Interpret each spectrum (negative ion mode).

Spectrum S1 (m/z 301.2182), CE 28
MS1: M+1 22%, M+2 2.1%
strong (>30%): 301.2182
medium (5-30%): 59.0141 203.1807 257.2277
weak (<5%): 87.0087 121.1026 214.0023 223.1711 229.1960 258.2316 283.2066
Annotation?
[M-H]- of C20H30O2. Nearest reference: FA 20:5; the fit is partial. Double-bond position and branching are not determined. Belongs to fatty acid. tR 343 s.
Fragment ions: 301.2182 = precursor | 257.2277 = C19H29- (loss of CO2) | 203.1807 = C15H23- (loss of C5H6O2) | 59.0141 = C2H3O2-

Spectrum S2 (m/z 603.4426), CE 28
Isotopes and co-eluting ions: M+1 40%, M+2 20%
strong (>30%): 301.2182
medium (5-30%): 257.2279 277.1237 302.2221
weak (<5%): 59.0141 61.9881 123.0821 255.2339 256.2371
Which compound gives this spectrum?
The ion is C40H59O4-. Likely class: Fatty Acyls. Estimated probability 0.99. tR 343 s.
Fragment ions: 301.2182 = C20H29O2- | 277.1237 = C19H17O2- | 257.2279 = C19H29- | 255.2339 = C16H31O2- | 59.0141 = C2H3O2-

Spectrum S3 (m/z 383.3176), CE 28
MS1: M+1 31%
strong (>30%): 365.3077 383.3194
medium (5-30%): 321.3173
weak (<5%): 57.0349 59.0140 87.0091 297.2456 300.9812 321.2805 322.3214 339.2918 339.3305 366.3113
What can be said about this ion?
Likely formula C23H44O4 ([M-H]-, ion C23H43O4-). Estimated probability 0.96. tR 343 s.
Fragment ions: 383.3194 = precursor | 365.3077 = C23H41O3- (loss of H2O) | 339.2918 = C21H39O3- (loss of C2H4O) | 321.3173 = C22H41O- (loss of CH2O3) | 87.0091 = C3H3O3- | 59.0140 = C2H3O2- | 57.0349 = C3H5O-

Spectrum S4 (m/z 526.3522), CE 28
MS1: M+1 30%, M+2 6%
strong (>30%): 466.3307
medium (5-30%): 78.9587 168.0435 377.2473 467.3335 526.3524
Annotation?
The ion is C25H53NO8P-. Estimated probability 0.99. tR 344 s.
Fragment ions: 526.3524 = precursor | 466.3307 = C23H49NO6P- (loss of C2H4O2) | 377.2473 = C19H38O5P- | 168.0435 = C4H11NO4P- | 78.9587 = O3P-

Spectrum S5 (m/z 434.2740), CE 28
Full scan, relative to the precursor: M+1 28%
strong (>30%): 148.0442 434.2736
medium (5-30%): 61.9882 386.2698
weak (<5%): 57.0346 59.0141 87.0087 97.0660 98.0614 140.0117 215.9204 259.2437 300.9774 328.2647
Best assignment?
The ion is C25H40NO3S-. Estimated probability 1.00. tR 344 s.
Fragment ions: 434.2736 = precursor | 386.2698 = C24H36NO3- (loss of CH4S) | 328.2647 = C22H34NO- | 259.2437 = C19H31- | 148.0442 = C5H10NO2S- | 98.0614 = C5H8NO- | 97.0660 = C6H9O- | 87.0087 = C3H3O3- | 59.0141 = C2H3O2- | 57.0346 = C3H5O-

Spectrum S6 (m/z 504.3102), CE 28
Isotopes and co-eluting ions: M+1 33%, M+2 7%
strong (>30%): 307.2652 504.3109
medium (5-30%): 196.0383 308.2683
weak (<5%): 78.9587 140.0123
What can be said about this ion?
Fragments are those of a lysophosphatidylethanolamine. Mass fits LPE 20:2, C25H48NO7P, as [M-H]-. tR 345 s.
Fragment ions: 504.3109 = precursor | 307.2652 = C20H35O2- | 196.0383 = C5H11NO5P- | 78.9587 = O3P-

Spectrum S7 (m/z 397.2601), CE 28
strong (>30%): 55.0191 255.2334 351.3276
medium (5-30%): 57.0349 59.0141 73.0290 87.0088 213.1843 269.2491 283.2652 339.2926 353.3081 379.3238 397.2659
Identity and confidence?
Likely formula C22H38O6 ([M-H]-, ion C22H37O6-). Estimated probability 0.90. tR 346 s.
Fragment ions: 283.2652 = C18H35O2- | 269.2491 = C17H33O2- | 255.2334 = C16H31O2- | 87.0088 = C3H3O3- | 73.0290 = C3H5O2- | 59.0141 = C2H3O2- | 57.0349 = C3H5O- | 55.0191 = C3H3O-

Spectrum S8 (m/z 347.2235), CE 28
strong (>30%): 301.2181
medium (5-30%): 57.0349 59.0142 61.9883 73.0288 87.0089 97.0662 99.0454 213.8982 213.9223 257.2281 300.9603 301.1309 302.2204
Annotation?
The ion is C21H31O4-. Estimated probability 1.00. tR 346 s.
Fragment ions: 301.2181 = C20H29O2- (loss of CH2O2) | 257.2281 = C19H29- (loss of C2H2O4) | 99.0454 = C5H7O2- | 97.0662 = C6H9O- | 87.0089 = C3H3O3- | 73.0288 = C3H5O2- | 59.0142 = C2H3O2- | 57.0349 = C3H5O-

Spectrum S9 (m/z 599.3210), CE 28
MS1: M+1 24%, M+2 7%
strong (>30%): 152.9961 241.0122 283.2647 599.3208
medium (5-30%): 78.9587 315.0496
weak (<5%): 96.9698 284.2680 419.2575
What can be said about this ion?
LPI 18:0, C27H53O12P, [M-H]-; lysophosphatidylinositol by its class-specific fragments. tR 347 s.
Fragment ions: 599.3208 = precursor | 419.2575 = C21H40O6P- | 315.0496 = C9H16O10P- | 283.2647 = C18H35O2- | 241.0122 = C6H10O8P- | 152.9961 = C3H6O5P- | 78.9587 = O3P-

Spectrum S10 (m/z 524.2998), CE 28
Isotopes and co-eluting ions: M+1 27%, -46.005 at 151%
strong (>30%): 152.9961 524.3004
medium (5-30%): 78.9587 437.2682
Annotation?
[M-H]- of LPS 18:0, C24H48NO9P; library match, given at the level the spectrum supports. The spectrum gives chain length, not branching or attachment site. Belongs to lysophosphatidylserine. tR 349 s.
Fragment ions: 524.3004 = precursor | 437.2682 = C21H42O7P- (loss of C3H5NO2) | 152.9961 = C3H6O5P- | 78.9587 = O3P-

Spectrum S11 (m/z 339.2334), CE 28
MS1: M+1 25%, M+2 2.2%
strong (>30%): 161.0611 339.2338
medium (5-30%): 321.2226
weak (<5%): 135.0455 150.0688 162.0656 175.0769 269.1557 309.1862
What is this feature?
The ion is C23H31O2-. Estimated probability 1.00. tR 350 s.
Fragment ions: 339.2338 = precursor | 321.2226 = C23H29O- (loss of H2O) | 161.0611 = C10H9O2- | 135.0455 = C8H7O2-

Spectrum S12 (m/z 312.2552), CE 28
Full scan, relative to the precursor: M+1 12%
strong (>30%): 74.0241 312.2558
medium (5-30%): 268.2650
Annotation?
[M-H]- of C18H35NO3: N-palmitoylglycine, CCCCCCCCCCCCCCCC(=O)NCC(=O)O, or an isomer much like it. Likely class: Carboxylic acids and derivatives. Estimated probability 0.94. tR 351 s.
Candidates for C18H35NO3 [M-H]-, with the chance of each: N-palmitoylglycine, CCCCCCCCCCCCCCCC(=O)NCC(=O)O: 0.94 | none of these: 0.06
Fragment ions: 312.2558 = precursor | 268.2650 = C17H34NO- (loss of CO2) | 74.0241 = C2H4NO2-

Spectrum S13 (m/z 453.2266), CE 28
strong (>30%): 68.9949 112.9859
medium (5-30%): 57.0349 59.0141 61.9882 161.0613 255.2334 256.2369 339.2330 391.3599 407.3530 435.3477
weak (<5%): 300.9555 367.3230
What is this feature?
The ion is C25H32F3O4-. This ion alone may not settle the call. Estimated probability 0.98. tR 352 s.
Fragment ions: 339.2330 = C23H31O2- | 112.9859 = C2F3O2- | 68.9949 = CF3- | 59.0141 = C2H3O2- | 57.0349 = C3H5O-

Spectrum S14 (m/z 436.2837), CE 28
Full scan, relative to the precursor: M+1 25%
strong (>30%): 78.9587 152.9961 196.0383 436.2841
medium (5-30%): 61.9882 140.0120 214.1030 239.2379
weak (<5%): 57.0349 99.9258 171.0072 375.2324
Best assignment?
The ion is C21H43NO6P-. Likely class: Glycerophospholipids. Estimated probability 1.00. tR 352 s.
Fragment ions: 436.2841 = precursor | 375.2324 = C19H36O5P- (loss of C2H7NO) | 239.2379 = C16H31O- | 196.0383 = C5H11NO5P- | 152.9961 = C3H6O5P- | 140.0120 = C2H7NO4P- | 78.9587 = O3P-

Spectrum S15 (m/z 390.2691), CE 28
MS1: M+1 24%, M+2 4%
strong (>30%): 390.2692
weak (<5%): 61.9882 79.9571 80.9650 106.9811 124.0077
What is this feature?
The ion is C20H40NO4S-. Estimated probability 0.99. tR 352 s.
Fragment ions: 390.2692 = precursor | 124.0077 = C2H6NO3S- | 106.9811 = C2H3O3S- | 80.9650 = HO3S-

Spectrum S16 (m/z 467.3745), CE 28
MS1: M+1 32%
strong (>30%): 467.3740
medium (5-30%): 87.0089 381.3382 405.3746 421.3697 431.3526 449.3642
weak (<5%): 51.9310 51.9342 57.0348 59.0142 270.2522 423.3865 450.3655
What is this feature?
The ion is C28H51O5-. Estimated probability 0.99. tR 354 s.
Fragment ions: 467.3740 = precursor | 449.3642 = C28H49O4- (loss of H2O) | 431.3526 = C28H47O3- (loss of 2 H2O) | 423.3865 = C27H51O3- (loss of CO2) | 421.3697 = C27H49O3- (loss of CH2O2) | 405.3746 = C27H49O2- (loss of CH2O3) | 381.3382 = C24H45O3- (loss of C4H6O2) | 87.0089 = C3H3O3- | 59.0142 = C2H3O2- | 57.0348 = C3H5O-

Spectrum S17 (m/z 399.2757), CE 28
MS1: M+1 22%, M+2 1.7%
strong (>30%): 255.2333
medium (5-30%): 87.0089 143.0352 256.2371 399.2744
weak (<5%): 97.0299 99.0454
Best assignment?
The ion is C22H39O6-. Estimated probability 1.00. tR 354 s.
Fragment ions: 399.2744 = precursor | 255.2333 = C16H31O2- | 143.0352 = C6H7O4- | 99.0454 = C5H7O2- | 97.0299 = C5H5O2- | 87.0089 = C3H3O3-

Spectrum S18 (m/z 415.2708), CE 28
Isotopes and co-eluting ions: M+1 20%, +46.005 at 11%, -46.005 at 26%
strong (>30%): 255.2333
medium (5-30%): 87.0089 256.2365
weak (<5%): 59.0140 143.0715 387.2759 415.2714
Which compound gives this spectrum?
Tentative composition C22H39O7-. Estimated probability 0.58. tR 355 s.
Fragment ions: 415.2714 = precursor | 255.2333 = C16H31O2- | 87.0089 = C3H3O3- | 59.0140 = C2H3O2-

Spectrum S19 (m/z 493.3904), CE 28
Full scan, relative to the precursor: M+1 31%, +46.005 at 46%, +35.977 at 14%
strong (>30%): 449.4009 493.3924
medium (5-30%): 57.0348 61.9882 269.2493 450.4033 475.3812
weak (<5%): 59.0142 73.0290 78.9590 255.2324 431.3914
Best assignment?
The ion is C30H53O5-. Estimated probability 0.99. tR 355 s.
Fragment ions: 493.3924 = precursor | 475.3812 = C30H51O4- (loss of H2O) | 449.4009 = C29H53O3- (loss of CO2) | 431.3914 = C29H51O2- (loss of CH2O3) | 269.2493 = C17H33O2- | 255.2324 = C16H31O2- | 73.0290 = C3H5O2- | 57.0348 = C3H5O-

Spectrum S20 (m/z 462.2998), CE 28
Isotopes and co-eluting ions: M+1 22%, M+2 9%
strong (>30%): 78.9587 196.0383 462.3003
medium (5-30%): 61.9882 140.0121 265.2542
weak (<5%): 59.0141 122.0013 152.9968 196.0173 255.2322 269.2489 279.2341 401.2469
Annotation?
The ion is C23H45NO6P-. Likely class: Glycerophospholipids. Estimated probability 1.00. tR 356 s.
Fragment ions: 462.3003 = precursor | 401.2469 = C21H38O5P- (loss of C2H7NO) | 279.2341 = C18H31O2- | 269.2489 = C17H33O2- | 265.2542 = C18H33O- | 196.0383 = C5H11NO5P- | 152.9968 = C3H6O5P- | 140.0121 = C2H7NO4P- | 78.9587 = O3P- | 59.0141 = C2H3O2-

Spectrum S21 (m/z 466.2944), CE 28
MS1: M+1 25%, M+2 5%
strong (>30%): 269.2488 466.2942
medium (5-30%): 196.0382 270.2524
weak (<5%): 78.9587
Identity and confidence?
Level 3: LPE 17:0 | C22H46NO7P | [M-H]-. Branching and the place of the chain on the backbone are not determined. tR 357 s.
Fragment ions: 466.2942 = precursor | 269.2488 = C17H33O2- | 196.0382 = C5H11NO5P-

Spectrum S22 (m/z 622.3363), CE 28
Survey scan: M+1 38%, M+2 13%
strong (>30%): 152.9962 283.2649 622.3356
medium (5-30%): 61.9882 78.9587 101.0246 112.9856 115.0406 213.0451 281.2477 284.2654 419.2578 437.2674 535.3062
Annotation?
The ion is C29H53NO11P-. Likely class: Glycerophospholipids. Estimated probability 0.97. tR 358 s.
Fragment ions: 622.3356 = precursor | 535.3062 = C26H48O9P- (loss of C3H5NO2) | 437.2674 = C21H42O7P- | 419.2578 = C21H40O6P- | 283.2649 = C18H35O2- | 152.9962 = C3H6O5P- | 115.0406 = C5H7O3- | 101.0246 = C4H5O3- | 78.9587 = O3P-

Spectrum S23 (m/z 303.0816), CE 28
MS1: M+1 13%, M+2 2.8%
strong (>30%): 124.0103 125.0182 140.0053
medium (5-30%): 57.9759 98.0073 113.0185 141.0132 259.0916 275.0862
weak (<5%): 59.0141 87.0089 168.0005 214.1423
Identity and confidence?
Level 4: C15H15N2O3S-. tR 359 s.
Fragment ions: 275.0862 = C14H15N2O2S- (loss of CO) | 259.0916 = C14H15N2OS- (loss of CO2) | 141.0132 = C5H5N2OS- | 140.0053 = C5H4N2OS-• | 125.0182 = C5H5N2S- | 124.0103 = C5H4N2S-• | 113.0185 = C4H5N2S- | 98.0073 = C4H4NS- | 87.0089 = C3H3O3- | 59.0141 = C2H3O2- | 57.9759 = CNS-

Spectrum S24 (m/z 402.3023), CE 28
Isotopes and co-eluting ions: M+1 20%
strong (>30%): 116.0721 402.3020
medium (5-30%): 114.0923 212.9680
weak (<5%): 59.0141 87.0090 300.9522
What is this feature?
Likely formula C25H41NO3 ([M-H]-, ion C25H40NO3-). Estimated probability 0.91. tR 360 s.
Fragment ions: 402.3020 = precursor | 116.0721 = C5H10NO2- | 114.0923 = C6H12NO-

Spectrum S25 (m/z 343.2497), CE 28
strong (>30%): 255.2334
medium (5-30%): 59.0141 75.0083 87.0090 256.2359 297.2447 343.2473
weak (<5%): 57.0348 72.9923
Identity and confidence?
The ion is C19H35O5-. Estimated probability 1.00. tR 360 s.
Fragment ions: 343.2473 = precursor | 297.2447 = C18H33O3- (loss of CH2O2) | 255.2334 = C16H31O2- (loss of C3H4O3) | 87.0090 = C3H3O3- | 75.0083 = C2H3O3- | 72.9923 = C2HO3- | 59.0141 = C2H3O2- | 57.0348 = C3H5O-

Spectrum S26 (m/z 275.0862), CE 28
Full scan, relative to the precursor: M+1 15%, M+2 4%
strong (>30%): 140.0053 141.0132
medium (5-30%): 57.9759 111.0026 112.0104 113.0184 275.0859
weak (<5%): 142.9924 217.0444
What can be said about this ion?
The ion is C14H15N2O2S-. Estimated probability 0.97. tR 360 s.
Fragment ions: 275.0859 = precursor | 141.0132 = C5H5N2OS- | 140.0053 = C5H4N2OS-• | 113.0184 = C4H5N2S- | 111.0026 = C4H3N2S- | 57.9759 = CNS-

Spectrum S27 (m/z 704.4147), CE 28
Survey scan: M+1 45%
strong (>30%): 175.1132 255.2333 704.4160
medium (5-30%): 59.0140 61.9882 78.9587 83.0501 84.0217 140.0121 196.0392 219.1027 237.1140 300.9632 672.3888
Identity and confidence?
The ion is C35H63NO11P-. Likely class: Glycerophospholipids. Estimated probability 0.93. tR 361 s.
Fragment ions: 704.4160 = precursor | 672.3888 = C34H59NO10P- (loss of CH4O) | 255.2333 = C16H31O2- | 237.1140 = C13H17O4- | 219.1027 = C13H15O3- | 196.0392 = C5H11NO5P- | 175.1132 = C12H15O- | 140.0121 = C2H7NO4P- | 83.0501 = C5H7O- | 78.9587 = O3P- | 59.0140 = C2H3O2-

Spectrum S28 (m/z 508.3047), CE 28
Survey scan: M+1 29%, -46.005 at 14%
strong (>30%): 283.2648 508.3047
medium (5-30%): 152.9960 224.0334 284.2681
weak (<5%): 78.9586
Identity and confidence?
The ion is C29H43NNaO5-. This ion alone may not settle the call. Estimated probability 0.90. tR 362 s.
Fragment ions: 508.3047 = precursor | 283.2648 = C18H35O2- | 224.0334 = C11H7NNaO3-

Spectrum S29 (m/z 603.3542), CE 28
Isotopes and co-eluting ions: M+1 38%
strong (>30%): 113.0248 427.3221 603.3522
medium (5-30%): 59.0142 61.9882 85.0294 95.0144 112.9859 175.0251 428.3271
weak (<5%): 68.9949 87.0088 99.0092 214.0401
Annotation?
Tentative composition C34H51O9-. Estimated probability 0.66. tR 363 s.
Fragment ions: 603.3522 = precursor | 427.3221 = C28H43O3- | 175.0251 = C6H7O6- | 113.0248 = C5H5O3- | 99.0092 = C4H3O3- | 95.0144 = C5H3O2- | 87.0088 = C3H3O3- | 85.0294 = C4H5O2- | 59.0142 = C2H3O2-

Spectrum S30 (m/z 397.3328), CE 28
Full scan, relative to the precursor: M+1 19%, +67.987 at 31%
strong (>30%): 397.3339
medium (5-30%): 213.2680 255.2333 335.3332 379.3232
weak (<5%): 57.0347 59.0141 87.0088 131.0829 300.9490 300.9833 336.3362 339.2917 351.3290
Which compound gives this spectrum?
The ion is C24H45O4-. Estimated probability 1.00. tR 363 s.
Fragment ions: 397.3339 = precursor | 379.3232 = C24H43O3- (loss of H2O) | 339.2917 = C21H39O3- (loss of C3H6O) | 335.3332 = C23H43O- (loss of CH2O3) | 255.2333 = C16H31O2- | 87.0088 = C3H3O3- | 59.0141 = C2H3O2- | 57.0347 = C3H5O-

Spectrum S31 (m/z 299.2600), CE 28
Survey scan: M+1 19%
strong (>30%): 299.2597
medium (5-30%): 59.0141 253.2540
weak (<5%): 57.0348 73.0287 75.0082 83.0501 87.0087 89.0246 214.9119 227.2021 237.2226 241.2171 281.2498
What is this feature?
The ion is C18H35O3-. Estimated probability 1.00. tR 365 s.
Fragment ions: 299.2597 = precursor | 281.2498 = C18H33O2- (loss of H2O) | 253.2540 = C17H33O- (loss of CH2O2) | 241.2171 = C15H29O2- (loss of C3H6O) | 237.2226 = C16H29O- (loss of C2H6O2) | 227.2021 = C14H27O2- (loss of C4H8O) | 89.0246 = C3H5O3- | 87.0087 = C3H3O3- | 83.0501 = C5H7O- | 75.0082 = C2H3O3- | 73.0287 = C3H5O2- | 59.0141 = C2H3O2- | 57.0348 = C3H5O-

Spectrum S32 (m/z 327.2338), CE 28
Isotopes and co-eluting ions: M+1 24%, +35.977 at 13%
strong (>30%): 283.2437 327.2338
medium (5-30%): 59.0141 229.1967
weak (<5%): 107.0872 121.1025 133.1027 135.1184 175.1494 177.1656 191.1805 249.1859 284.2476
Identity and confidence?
[M-H]- of FA 22:6, C22H32O2; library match, given at the level the spectrum supports. The chain is known only by its carbons and double bonds. tR 365 s.
Fragment ions: 327.2338 = precursor | 283.2437 = C21H31- (loss of CO2) | 249.1859 = C16H25O2- (loss of C6H6) | 229.1967 = C17H25- (loss of C5H6O2) | 191.1805 = C14H23- | 177.1656 = C13H21- | 175.1494 = C13H19- | 135.1184 = C10H15- | 133.1027 = C10H13- | 121.1025 = C9H13- | 107.0872 = C8H11- | 59.0141 = C2H3O2-

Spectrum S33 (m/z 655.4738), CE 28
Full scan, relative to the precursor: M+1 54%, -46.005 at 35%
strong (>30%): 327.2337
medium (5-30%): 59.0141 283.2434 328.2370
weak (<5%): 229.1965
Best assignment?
The ion is C44H63O4-. Likely class: Fatty Acyls. Estimated probability 1.00. tR 365 s.
Fragment ions: 327.2337 = C22H31O2- | 283.2434 = C21H31- | 229.1965 = C17H25- | 59.0141 = C2H3O2-

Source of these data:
Sample origin: Mus musculus
MS platform: Thermo Q Exactive HF hybrid Orbitrap
Study design: Lipidomics of liver from wild-type and Cyp2c44 knockout mice on standard chow, testing whether loss of the epoxygenase changes hepatic lipid and fatty acid levels. Liver homogenates were analysed in positive and negative ionisation modes.
Medium: standard chow diet
Material: liver
Study: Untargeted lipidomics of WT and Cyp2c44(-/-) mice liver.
